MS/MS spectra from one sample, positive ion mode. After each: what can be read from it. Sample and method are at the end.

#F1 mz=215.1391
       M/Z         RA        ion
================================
   56.0500         13   C3H6N+
   72.0810        100  C4H10N+
   86.0965          4
  119.0189          4
  152.0706         12 C8H10NO2+ (loss of C2H9NO)
  156.1020          3
  160.0969         17 C7H14NO3+ (loss of C3H5N)
  215.1393         24 precursor
-> C10H19N2O3+; most likely C10H18N2O3 as [M+H]+. No structure assigned. Class: Carboxylic acids and derivatives. Observed at 19 s.
Candidates for C10H18N2O3 [M+H]+, with the chance of each: CC(C(=O)N1CCCC1C(=O)O)N(C)C, p=0.11 | not listed, p=0.89

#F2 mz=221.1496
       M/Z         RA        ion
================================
   56.0499          8   C3H6N+
   70.0654          9   C4H8N+
   72.0810        100  C4H10N+
   84.0808          4  C5H10N+
   86.0601          4  C4H8NO+
  144.1019          5 C7H14NO2+ (loss of C2H7NO2)
  168.1019         15 C9H14NO2+ (loss of 2 H2O + NH3)
  171.0250         21
  185.1284          9 C9H17N2O2+ (loss of 2 H2O)
  186.1124         25 C9H16NO3+ (loss of H2O + NH3)
  189.0356         43
  193.0736          5
  199.0199         44
  203.1390          7 C9H19N2O3+ (loss of H2O)
  204.0871          4
  204.1231         15 C9H18NO4+ (loss of NH3)
  217.0307         16
  221.1495         19 precursor
-> C9H21N2O4+; most likely C9H20N2O4 as [M+H]+. No structure assigned. Observed at 20 s.
Candidates for C9H20N2O4 [M+H]+, with the chance of each: NCCCCNCC(=O)C(O)C(O)CO (in silico), p=0.12 | not listed, p=0.88

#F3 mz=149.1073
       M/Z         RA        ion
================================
   79.0544         10 C6H7+ (loss of C3H6N2)
   93.0700          2 C7H9+ (loss of C2H4N2)
  103.0543         24 C8H7+ (loss of CH6N2)
  104.0582          1
  105.9630          3
  107.0492         11
  107.0604          6 C6H7N2+ (loss of C3H6)
  121.0648          2
  128.0543          1
  131.0493          2
  137.0599          5
  147.0918          1
  149.1075        100 precursor
-> C9H13N2+; most likely C9H12N2 as [M+H]+. No structure assigned. Observed at 28 s.

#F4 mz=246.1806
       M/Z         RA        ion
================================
   70.0655         28   C4H8N+
   72.0811         84  C4H10N+
   84.0809         63  C5H10N+
   86.0965         53  C5H12N+
   87.0554         22 C3H7N2O+
  112.1121         23  C7H14N+
  116.0706         30 C5H10NO2+
  118.0862         26 C5H12NO2+
  132.1020         20 C6H14NO2+
  141.1022         30 C7H13N2O+
  158.0811         31 C7H12NO3+ (loss of C4H12N2)
  166.0864         41
  187.1071         21 C8H15N2O3+ (loss of C3H9N)
  200.1269         40 C10H18NO3+ (loss of CH6N2)
  212.0919         37
  215.0892         20
  229.1548         56 C11H21N2O3+ (loss of NH3)
  246.1819        100 precursor
-> C11H24N3O3+; most likely C11H23N3O3 as [M+H]+. No structure assigned. Observed at 29 s.
Candidates for C11H23N3O3 [M+H]+, with the chance of each: N8-succinylspermidine, NCCCNCCCCNC(=O)CCC(=O)O, p=0.33 | not listed, p=0.67

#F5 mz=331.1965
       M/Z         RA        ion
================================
   70.0654         15   C4H8N+
   72.0810         54  C4H10N+
   84.0446         14  C4H6NO+
   84.0809         20  C5H10N+
   86.0965        100  C5H12N+
   90.0550         29 C3H8NO2+
  116.0705         15 C5H10NO2+
  129.0659         12 C5H9N2O2+
  129.1022         21 C6H13N2O+
  157.1335         16 C8H17N2O+
  162.0550         12 C9H8NO2+
  169.0972         12 C8H13N2O2+
  185.1650         22 C10H21N2O+
  186.1238         50 C8H16N3O2+
  187.1081         18 C8H15N2O3+
  196.1446         29 C10H18N3O+
  197.1286         44 C10H17N2O2+
  215.1392         18 C10H19N2O3+
-> C14H27N4O5+; most likely C14H26N4O5 as [M+H]+. No structure assigned. Observed at 38 s.

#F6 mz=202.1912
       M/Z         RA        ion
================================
   56.9653         12
   72.0810         93  C4H10N+
   84.9598         38
   86.0965         67  C5H12N+
  102.9702          8
  114.0914        100 C6H12NO+ (loss of C4H12N2)
  128.1070          7 C7H14NO+ (loss of C3H10N2)
  131.1179         15 C6H15N2O+ (loss of C4H9N)
  132.1019         42
  139.0515         14
  156.1384         29 C9H18NO+ (loss of CH6N2)
  156.1745         10
  157.1332         12 C8H17N2O+ (loss of C2H7N)
  174.0437         11
  175.0278          7
  184.1332         32
  185.1648         35 C10H21N2O+ (loss of NH3)
  202.1933         28 precursor
-> C10H24N3O+; most likely C10H23N3O as [M+H]+. No structure assigned. Observed at 48 s.
Candidates for C10H23N3O [M+H]+, with the chance of each: N-[4-(4-aminobutylamino)butyl]acetamide, CC(=O)NCCCCNCCCCN, p=0.11 | N-[3-(4-aminobutylamino)propyl]propanamide, CCC(=O)NCCCNCCCCN (in silico), p=0.03 | not listed, p=0.86

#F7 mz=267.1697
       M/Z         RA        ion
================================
   72.0811         83  C4H10N+
   74.0603         57  C3H8NO+
   84.9598         27
  103.0390         18  C4H7O3+
  113.9637         57
  120.0808         27  C8H10N+
  122.0713         10
  131.9742         28
  137.0597         61  C8H9O2+
  166.0864         32 C9H12NO2+
  179.0702         23 C10H11O3+ (loss of C4H12N2)
  193.0172         41
  211.0278         33
  221.0124         15
  239.0227         65
  250.1437        100 C14H20NO3+ (loss of NH3)
  257.0332         37
  267.1702         70 precursor
-> C14H23N2O3+; most likely C14H22N2O3 as [M+H]+. No structure assigned. Class: Phenols. Observed at 54 s.
Candidates for C14H22N2O3 [M+H]+, with the chance of each: COc1cc(CCC(=O)NCCCCN)ccc1O, p=0.46 | COc1ccc(CCC(=O)NCCCCN)cc1O (in silico), p=0.04 | not listed, p=0.50

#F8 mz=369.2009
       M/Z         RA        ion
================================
   70.0655        100   C4H8N+
   72.0811         14  C4H10N+
  109.1014          8   C8H13+
  116.0707         10 C5H10NO2+
  120.0809         12  C8H10N+
  147.1169         11  C11H15+
  150.0915         14 C9H12NO+
  161.1325         10  C12H17+
  188.1070         32 C12H14NO+
  190.1229         33 C12H16NO+
  207.1488          7 C12H19N2O+
  244.0974          7
  285.1595         99 C17H21N2O2+ (loss of CH8O4)
  286.1625          7
  315.1702          9 C18H23N2O3+ (loss of 3 H2O)
  333.1815          9 C18H25N2O4+ (loss of 2 H2O)
  351.1910         13 C18H27N2O5+ (loss of H2O)
  369.2030         14 precursor
-> C18H29N2O6+; most likely C18H28N2O6 as [M+H]+. No structure assigned. Observed at 62 s.

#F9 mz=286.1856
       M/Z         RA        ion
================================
   70.0654         39
   86.0965         37
   87.0441        100  C4H7O2+
   89.0597         35  C4H9O2+
  116.0706         34
  127.0867         34
  131.0704         24 C6H11O3+
  133.0859         15
  142.1228         14
  151.0966         13 C6H15O4+
  155.0815         16
  163.0968          9
  173.0921         28
  195.1233          9 C8H19O5+ (loss of C3H9NO2)
  211.1080         12
  219.1230         15 C10H19O5+ (loss of CH9NO2)
  264.0179         13
  282.0283         15
-> Ion formula C11H28NO7+; adduct and structure open. Observed at 62 s.

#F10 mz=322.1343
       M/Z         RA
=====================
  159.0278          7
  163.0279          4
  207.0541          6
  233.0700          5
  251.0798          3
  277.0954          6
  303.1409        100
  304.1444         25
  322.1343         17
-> Not annotated. Observed at 67 s.

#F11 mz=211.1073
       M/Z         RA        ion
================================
   55.0547         13    C4H7+
   56.9653         14
   70.0654         15   C4H8N+
   72.0810         61  C4H10N+
   84.9598         16
   86.0965         13  C5H12N+
   96.0444         10  C5H6NO+
  101.0597         13  C5H9O2+
  111.0917        100 C6H11N2+
  120.0808         16 C8H10N+ (loss of C2H5NO3)
  122.0238         10 C6H4NO2+ (loss of C4H11NO)
  122.0964         61 C8H12N+ (loss of C2H3NO3)
  139.1230         14 C8H15N2+ (loss of C2O3)
  150.0914         29 C9H12NO+ (loss of CH3NO2)
  152.0342         23 C7H6NO3+ (loss of C3H9N)
  167.1178         14 C9H15N2O+ (loss of CO2)
  194.0810         13 C10H12NO3+ (loss of NH3)
  211.1080         32 precursor
-> C10H15N2O3+; most likely C10H14N2O3 as [M+H]+. No structure assigned. Observed at 69 s.

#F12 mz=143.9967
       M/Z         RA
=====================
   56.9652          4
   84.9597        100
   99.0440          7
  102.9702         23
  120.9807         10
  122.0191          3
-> No confident match or formula. Observed at 96 s.

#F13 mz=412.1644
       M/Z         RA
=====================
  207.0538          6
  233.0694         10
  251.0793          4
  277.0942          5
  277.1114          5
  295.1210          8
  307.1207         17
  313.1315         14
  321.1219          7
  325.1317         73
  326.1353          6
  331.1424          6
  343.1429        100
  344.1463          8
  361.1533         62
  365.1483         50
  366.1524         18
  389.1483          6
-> No confident match or formula. Observed at 132 s.

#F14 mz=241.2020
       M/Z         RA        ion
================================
   69.0701         12    C5H9+
   70.0653          2   C4H8N+
   72.0810          5  C4H10N+
   84.0808          2
   84.9597          3
   86.0964          6  C5H12N+
  110.0713          4  C5H8N3+
  113.1072         25 C6H13N2+
  114.0913         45 C6H12NO+
  115.0866         10 C5H11N2O+
  117.0700          2
  129.1021          2
  131.1178         21 C6H15N2O+
  156.1132         43 C7H14N3O+ (loss of C5H11N)
  173.1396         23 C7H17N4O+ (loss of C5H8)
  195.0839          3
  195.1493          4 C11H19N2O+ (loss of CH6N2)
  241.2022        100 precursor
-> C12H25N4O+; most likely C12H24N4O as [M+H]+. No structure assigned. Observed at 141 s.
Candidates for C12H24N4O [M+H]+, with the chance of each: CC(=O)NCCCCNC(N)=NCC=C(C)C, p=0.29 | CC(=O)NCCCCN(CC=C(C)C)C(=N)N, p=0.24 | not listed, p=0.47

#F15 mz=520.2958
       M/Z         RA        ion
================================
   87.0441          5  C4H7O2+
   89.0597        100  C4H9O2+
  133.0859         64
  177.1121         17 C8H17O4+
  283.1746          3
  371.2278         34 C16H35O9+
-> C21H46NO13+; most likely C21H42O13 as [M+NH4]+. No structure assigned. Observed at 148 s.
Candidates for C21H42O13 [M+NH4]+, with the chance of each: OCCOCCOCCOCCOCCOCCOCCOCCOC1OCC(O)C(O)C1O (in silico), p=0.10 | OCCOCCOCCOCCOCCOCCOCCOCCOC1OC(CO)C(O)C1O (in silico), p=0.05 | not listed, p=0.85

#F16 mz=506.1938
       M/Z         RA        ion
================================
   87.0442          5  C4H7O2+
   89.0598         26
  119.0730         30  C8H9N+•
  133.0859         16
  134.0601          4  C8H8NO+
  136.0758         23 C8H10NO+
  146.0600          5  C9H8NO+
  176.0704          4 C10H10NO2+
  252.1019         10 C16H14NO2+
  254.1175         18 C16H16NO2+
  269.1282         45 C16H17N2O2+
  298.1067         12 C17H16NO4+
  315.1333        100 C17H19N2O4+
  316.1372          7
  437.2356         20
  438.2393          7
  461.1703          6 C26H25N2O6+ (loss of CH3NO)
  478.1971         10 C26H28N3O6+ (loss of CO)
-> C27H28N3O7+; most likely C27H27N3O7 as [M+H]+. No structure assigned. Class: Carboxylic acids and derivatives. Observed at 156 s.
Candidates for C27H27N3O7 [M+H]+, with the chance of each: NC1Cc2ccc(O)c(c2)Oc2ccc(cc2)CC(C(=O)O)NC(=O)C(Cc2ccc(O)cc2)NC1=O (in silico), p=0.14 | NC1Cc2ccc(cc2)Oc2cc(ccc2O)CC(C(=O)O)N=C(O)C(Cc2ccc(O)cc2)N=C1O (in silico), p=0.03 | not listed, p=0.83

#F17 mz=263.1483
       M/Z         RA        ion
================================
   81.0701         17    C6H9+
   93.0699         24    C7H9+
   95.0492         12   C6H7O+
  105.0699         11    C8H9+
  107.0855         39   C8H11+
  119.0855         13   C9H11+
  121.1012         64   C9H13+
  135.0805         10  C9H11O+
  135.1168         19  C10H15+
  145.1012         21  C11H13+
  153.0910         18 C9H13O2+
  163.1118        100 C11H15O+
  167.1067         14 C10H15O2+ (loss of C2H8O4)
  169.0860         11 C9H13O3+ (loss of C3H10O3)
  181.1223         78 C11H17O2+ (loss of CH6O4)
  191.1067         39 C12H15O2+ (loss of H8O4)
  209.1173         29 C12H17O3+ (loss of 3 H2O)
  227.1279         38 C12H19O4+ (loss of 2 H2O)
-> C12H23O6+; most likely C12H22O6 as [M+H]+. No structure assigned. Observed at 157 s.

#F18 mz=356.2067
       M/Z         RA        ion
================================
   72.0811         18  C4H10N+
   85.0649         36   C5H9O+
   86.0965        100  C5H12N+
   89.0598         22  C4H9O2+
  103.0391         27  C4H7O3+
  131.0704         27 C6H11O3+
  132.1019         56 C6H14NO2+
  149.0963         23 C10H13O+
  161.0962         36 C11H13O+
  167.1068         64 C10H15O2+
  189.0910         39 C12H13O2+
  207.1016         37 C12H15O3+
  226.1440         23 C12H20NO3+
  274.1802         18 C17H24NO2+ (loss of CH6O4)
  292.1905         25 C17H26NO3+ (loss of CH2O2 + H2O)
  310.2009         37 C17H28NO4+ (loss of CH2O2)
  333.0909         47
  356.2071         17 precursor
-> Ion formula C18H30NO6+; adduct and structure open. Class: Carboxylic acids and derivatives. Observed at 167 s.

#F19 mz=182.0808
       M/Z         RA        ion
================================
  113.9637         25
  131.9742         12
  136.0757         87 C8H10NO+ (loss of CH2O2)
  137.0792          5
  139.0515          9
  141.9586          5
  159.9693          5
  164.0707        100 C9H10NO2+ (loss of H2O)
  165.0744          5
  168.0544         13
  176.9809          4
-> Ion formula C9H12NO3+; adduct and structure open. Possibly formed in the source. Observed at 169 s.

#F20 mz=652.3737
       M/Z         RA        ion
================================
   86.0965          3
   87.0440         10  C4H7O2+
   89.0597        100  C4H9O2+
  130.0863         11
  133.0859         61
  177.1119         17 C8H17O4+
  221.1383          3
  271.1295          9
  503.3048          9 C22H47O12+
-> C27H58NO16+; most likely C27H54O16 as [M+NH4]+. No structure assigned. Class: Organooxygen compounds. Observed at 170 s.
Candidates for C27H54O16 [M+NH4]+, with the chance of each: OCCOCCOCCOCCOCCOCCOCCOCCOCCOCCOCCOC1OCC(O)C(O)C1O (in silico), p=0.13 | OCCOCCOCCOCCOCCOCCOCCOCCOCCOCCOCCOC1OC(CO)C(O)C1O (in silico), p=0.03 | COC(=O)C(O)C(O)COCCOCCOCCOCCOCCOCCOCCOCCOCCOCCOCCO (in silico), p=0.03 | not listed, p=0.81

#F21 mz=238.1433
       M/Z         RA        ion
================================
   57.0703         11    C4H9+
   70.0654          9   C4H8N+
   89.0597         34
   95.0491          4   C6H7O+
  109.0647          4   C7H9O+
  127.0753          5 C7H11O2+
  133.0859         12
  138.0550          6 C7H8NO2+
  154.0863         39 C8H12NO2+ (loss of C5H8O)
  159.0654          6
  193.1220         11 C12H17O2+ (loss of CH3NO)
  211.0277          6
  215.0487          5
  220.1333          8 C13H18NO2+ (loss of H2O)
  221.1172         99 C13H17O3+ (loss of NH3)
  222.1206          6
  229.0384          4
  238.1436        100 precursor
-> Ion formula C13H20NO3+; adduct and structure open. Observed at 170 s.

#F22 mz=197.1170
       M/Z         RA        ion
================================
   91.0541          4    C7H7+
   93.0699         11    C7H9+
  105.0698          5 C8H9+ (loss of C3H8O3)
  107.0855         37 C8H11+ (loss of C3H6O3)
  119.0854          3 C9H11+ (loss of C2H6O3)
  121.0647          4 C8H9O+ (loss of C3H8O2)
  133.1011         36
  135.1167         60 C10H15+ (loss of CH2O3)
  137.0961          3 C9H13O+ (loss of C2H4O2)
  151.1119          4 C10H15O+ (loss of CH2O2)
  161.0960         29 C11H13O+ (loss of 2 H2O)
  174.9849         30
  179.1066        100 C11H15O2+ (loss of H2O)
  180.1105          4
  197.1170         88 precursor
-> Loliolide, C11H16O3, [M+H]+, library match (level 2). SMILES CC1(C)CC(O)CC2(C)OC(=O)C=C12. Observed at 172 s.

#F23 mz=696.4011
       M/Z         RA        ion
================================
   87.0440         12  C4H7O2+
   89.0597        100  C4H9O2+
  131.0707          4
  133.0859         59
  177.1118         18 C8H17O4+
  313.0706          5 C17H13O6+
  314.0731          4
  547.3300          5 C24H51O13+
-> C29H62NO17+; most likely C29H58O17 as [M+NH4]+. No structure assigned. Class: Organooxygen compounds. Observed at 175 s.
Candidates for C29H58O17 [M+NH4]+, with the chance of each: OCCOCCOCCOCCOCCOCCOCCOCCOCCOCCOCCOCCOC1OCC(O)C(O)C1O (in silico), p=0.14 | OCCOCCOCCOCCOCCOCCOCCOCCOCCOCCOCCOCCOC1OC(CO)C(O)C1O (in silico), p=0.04 | not listed, p=0.82

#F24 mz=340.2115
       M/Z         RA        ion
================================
   74.0239         39 C2H4NO2+
   79.0543          4    C6H7+
   81.0700          6    C6H9+
   87.0441          9  C4H7O2+
   89.0597          8
   91.0541          9    C7H7+
  105.0698         22    C8H9+
  119.0855         14   C9H11+
  121.1011         13   C9H13+
  130.0862         81 C6H12NO2+
  147.1167        100  C11H15+
  148.1202          5
  151.0754          5 C9H11O2+
  165.1273         27 C11H17O+
  175.1115         14 C12H15O+
  193.1222         67 C12H17O2+
  194.1261          4
  322.2010         15 C18H28NO4+ (loss of H2O)
-> Ion formula C18H30NO5+; adduct and structure open. Observed at 175 s.

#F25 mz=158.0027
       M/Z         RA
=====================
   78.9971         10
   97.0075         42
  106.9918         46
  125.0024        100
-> Unknown. Observed at 178 s.

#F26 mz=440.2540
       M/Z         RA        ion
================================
   72.0810         33  C4H10N+
   89.0597          3
  107.0489          8
  119.0490          4   C8H7O+
  147.0439         79  C9H7O2+
  148.0471          4
  149.0596          4  C9H9O2+
  205.1335          6 C12H17N2O+
  206.1175        100 C12H16NO2+
  207.1208          6
  218.1175          8
  223.1441         14 C12H19N2O2+
  276.2065          5 C16H26N3O+
  277.1902         24 C16H25N2O2+
  294.2167         53 C16H28N3O2+
  295.2199          5
  423.2268          4 C25H31N2O4+ (loss of NH3)
  440.2542         47 precursor
-> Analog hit: Dicoumaroyl Spermidine | O=C(C=Cc1ccc(O)cc1)NCCCCNCCCNC(=O)C=Cc1ccc(O)cc1 | [M+H]+ | delta +2.0157 | +H2. That gives C25H33N3O4 ([M+H]+). Reads as two more hydrogens (a reduced form). The link is tentative. Observed at 181 s.

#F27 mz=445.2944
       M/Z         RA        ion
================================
   69.0701         71    C5H9+
   81.0700         38    C6H9+
   87.0441         32  C4H7O2+
   89.0597         20
   97.0647         38   C6H9O+
   99.0804         39  C6H11O+
  123.0804         25  C8H11O+
  165.1272         31 C11H17O+
  173.0960         20 C12H13O+
  191.1066         21 C12H15O2+
  283.1684         26 C19H23O2+
  301.1790         63 C19H25O3+
  329.2102         18 C21H29O3+
  331.2263         25 C21H31O3+
  371.2215        100 C23H31O4+ (loss of C4H10O)
  409.2736         32 C27H37O3+ (loss of 2 H2O)
  427.2843         77 C27H39O4+ (loss of H2O)
  445.2945         59 precursor
-> Ion formula C27H41O5+; adduct and structure open. Class: Steroids and steroid derivatives. Observed at 183 s.

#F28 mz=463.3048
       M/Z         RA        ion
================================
   69.0702         11    C5H9+
   81.0700         40    C6H9+
   99.0804         43  C6H11O+
  107.0855          7   C8H11+
  109.1011         11   C8H13+
  125.0960         17  C8H13O+
  127.1116          8  C8H15O+
  143.1066          8 C8H15O2+
  165.1273         23 C11H17O+
  283.1685         17
  301.1790        100 C19H25O3+
  302.1827          9
  303.1942         10 C19H27O3+
  329.2103         12 C21H29O3+
  353.2112          7
  409.2736         21 C27H37O3+ (loss of 3 H2O)
  427.2841         20 C27H39O4+ (loss of 2 H2O)
  445.2946         20 C27H41O5+ (loss of H2O)
-> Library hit: Ecdysterone; C27H44O7; [M+H-H2O]+; C1CC2(O)C3=CC(=O)C4CC(O)C(O)CC4(C)C3CCC2(C)C1C(C)(O)C(O)CCC(C)(C)O. Observed at 183 s.

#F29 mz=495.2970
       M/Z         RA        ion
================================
   84.0808         15  C5H10N+
   86.0964         11  C5H12N+
   89.0597          6
   98.0964          8  C6H12N+
  100.0756         21 C5H10NO+
  112.1120         23  C7H14N+
  129.1384          6 C7H17N2+
  155.1179         18 C8H15N2O+
  213.0906          6 C14H13O2+
  225.0910         12 C15H13O2+
  253.0858          5 C16H13O3+
  271.0956          7 C16H15O4+
  350.1746          4 C22H24NO3+
  421.2115          7 C25H29N2O4+ (loss of C3H10N2)
  452.2539          9 C26H34N3O4+ (loss of C2H5N)
  466.2697         23 C27H36N3O4+ (loss of CH3N)
  478.2693          7 C28H36N3O4+ (loss of NH3)
  495.2961        100 precursor
-> C28H39N4O4+; most likely C28H38N4O4 as [M+H]+. No structure assigned. Class: Macrolactams. Observed at 185 s.
Candidates for C28H38N4O4 [M+H]+, with the chance of each: O=C1CC2NCCCNCCCCN(CCCN1)C(=O)CCc1ccc(O)c(c1)Oc1ccc2cc1 (in silico), p=0.17 | O=C1CC2NCCCNCCCCN(CCCN1)C(=O)C(Cc1ccc(O)cc1)c1cc2ccc1O (in silico), p=0.03 | not listed, p=0.80

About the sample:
Organism or sample type: Homo sapiens
MS platform: Q Exactive
Study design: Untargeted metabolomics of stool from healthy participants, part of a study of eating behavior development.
Method: C18 RP-UHPLC, Q Exactive, positive mode
Extract: ethanol-water (9:1)
Clinical group: healthy
Material: stool
Project: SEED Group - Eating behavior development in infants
